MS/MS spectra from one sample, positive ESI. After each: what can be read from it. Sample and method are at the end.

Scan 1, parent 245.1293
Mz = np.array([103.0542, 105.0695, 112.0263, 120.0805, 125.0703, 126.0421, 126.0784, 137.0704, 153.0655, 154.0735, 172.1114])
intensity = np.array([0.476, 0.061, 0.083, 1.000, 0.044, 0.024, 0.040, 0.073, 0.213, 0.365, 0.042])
annotation = ["C8H7+", "C8H9+", "", "C8H10N+", "C6H9N2O+", "", "", "C7H9N2O+", "C7H9N2O2+ (C7H8 lost)", "", "C12H14N+ (C2H3NO2 lost)"]
Annotation: Composition C14H17N2O2+; not identified further. Class: Carboxylic acids and derivatives. Eluted at 7.5 min.

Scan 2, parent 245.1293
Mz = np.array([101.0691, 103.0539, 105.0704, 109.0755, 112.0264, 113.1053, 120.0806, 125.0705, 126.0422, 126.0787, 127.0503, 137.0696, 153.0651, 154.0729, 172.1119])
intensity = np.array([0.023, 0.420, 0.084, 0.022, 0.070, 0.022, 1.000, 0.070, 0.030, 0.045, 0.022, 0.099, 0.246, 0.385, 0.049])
annotation = ["", "C8H7+", "C8H9+", "", "", "", "C8H10N+", "C6H9N2O+", "", "", "", "C7H9N2O+", "C7H9N2O2+ (C7H8 lost)", "", "C12H14N+ (C2H3NO2 lost)"]
Annotation: Composition C14H17N2O2+; not identified further. Class: Carboxylic acids and derivatives. Eluted at 7.9 min.

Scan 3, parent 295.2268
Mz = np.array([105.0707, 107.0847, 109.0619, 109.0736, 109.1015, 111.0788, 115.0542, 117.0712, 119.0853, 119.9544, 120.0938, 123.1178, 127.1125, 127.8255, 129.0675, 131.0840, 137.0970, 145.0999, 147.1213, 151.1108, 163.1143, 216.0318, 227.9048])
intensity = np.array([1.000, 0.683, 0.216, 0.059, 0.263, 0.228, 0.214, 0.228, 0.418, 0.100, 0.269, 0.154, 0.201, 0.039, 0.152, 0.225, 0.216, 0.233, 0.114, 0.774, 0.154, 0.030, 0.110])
annotation = ["C8H9+", "C8H11+", "", "", "C8H13+", "C7H11O+", "C9H7+", "", "C9H11+", "", "", "", "C8H15O+", "", "", "C10H11+", "", "C11H13+", "", "C10H15O+", "", "", ""]
Annotation: Ion C18H31O3+, likely [M+H]+ of C18H30O3; structure open. Eluted at 16.8 min.

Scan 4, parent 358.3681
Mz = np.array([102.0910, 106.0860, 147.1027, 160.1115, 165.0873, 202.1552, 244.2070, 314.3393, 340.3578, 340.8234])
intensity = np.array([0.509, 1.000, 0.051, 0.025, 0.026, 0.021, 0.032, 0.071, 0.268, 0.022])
annotation = ["", "", "", "", "", "", "", "C20H44NO+ (C2H4O lost)", "C22H46NO+ (H2O lost)", ""]
Annotation: Composition C22H48NO2+; not identified further. Eluted at 17.8 min.

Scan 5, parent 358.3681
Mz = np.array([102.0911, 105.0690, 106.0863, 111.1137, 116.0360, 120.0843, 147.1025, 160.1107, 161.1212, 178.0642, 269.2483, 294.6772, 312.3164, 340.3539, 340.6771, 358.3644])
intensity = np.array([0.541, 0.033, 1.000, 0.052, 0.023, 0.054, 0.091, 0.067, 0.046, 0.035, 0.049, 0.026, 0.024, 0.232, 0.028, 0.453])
annotation = ["C5H12NO+", "", "C4H12NO2+", "", "", "", "", "", "", "", "", "", "", "C22H46NO+ (H2O lost)", "", "C22H48NO2+ precursor"]
Annotation: Composition C22H48NO2+; not identified further. Eluted at 18.0 min.
Structure candidates, most likely first: behenic-acid, CCCCCCCCCCCCCCCCCCCCCC(=O)O as [M+NH4]+: 30%; Stearyldiethanolamine, CCCCCCCCCCCCCCCCCCN(CCO)CCO as [M+H]+: 5%; Methyl heneicosanoate, CCCCCCCCCCCCCCCCCCCCC(=O)OC as [M+NH4]+: 3%; other: 62%

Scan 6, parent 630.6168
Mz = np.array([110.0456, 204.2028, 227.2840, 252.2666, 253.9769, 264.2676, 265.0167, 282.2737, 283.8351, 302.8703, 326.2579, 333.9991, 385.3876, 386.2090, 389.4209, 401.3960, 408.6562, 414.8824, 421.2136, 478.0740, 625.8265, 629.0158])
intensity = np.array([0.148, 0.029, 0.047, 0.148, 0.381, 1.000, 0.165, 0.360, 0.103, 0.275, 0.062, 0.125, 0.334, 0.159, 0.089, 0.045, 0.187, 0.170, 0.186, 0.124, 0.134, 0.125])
annotation = ["", "", "", "C17H34N+", "", "C18H34N+", "", "", "", "", "", "", "", "", "", "", "", "", "", "", "", ""]
Annotation: ceramide; Cer 18:1;O2/24:1; C42H81NO3; [M+H-H2O]+. Eluted at 23.6 min.

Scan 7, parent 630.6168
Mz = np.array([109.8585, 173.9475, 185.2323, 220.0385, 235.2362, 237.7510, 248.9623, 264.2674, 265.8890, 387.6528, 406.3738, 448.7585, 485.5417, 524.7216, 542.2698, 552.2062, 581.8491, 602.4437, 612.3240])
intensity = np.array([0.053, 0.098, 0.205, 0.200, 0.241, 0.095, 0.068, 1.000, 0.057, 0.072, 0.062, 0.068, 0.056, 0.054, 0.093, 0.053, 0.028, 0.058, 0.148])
annotation = ["", "", "", "", "", "", "", "C18H34N+", "", "", "", "", "", "", "", "", "", "", ""]
Annotation: Head-group and chain ions give ceramide: Cer 18:1;O2/24:1, C42H81NO3, [M+H-H2O]+. Eluted at 23.7 min.

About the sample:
Species named by the depositors: Environmental
Acquired on: Agilent 6545 LC/Q-TOF
Study design: Ex vivo communities derived from human microbiome samples were incubated with a range of drugs to study microbial drug metabolism. Runs cover drug incubations in several donor communities and in GAM medium with each drug.
Medium: GAM medium
Dataset: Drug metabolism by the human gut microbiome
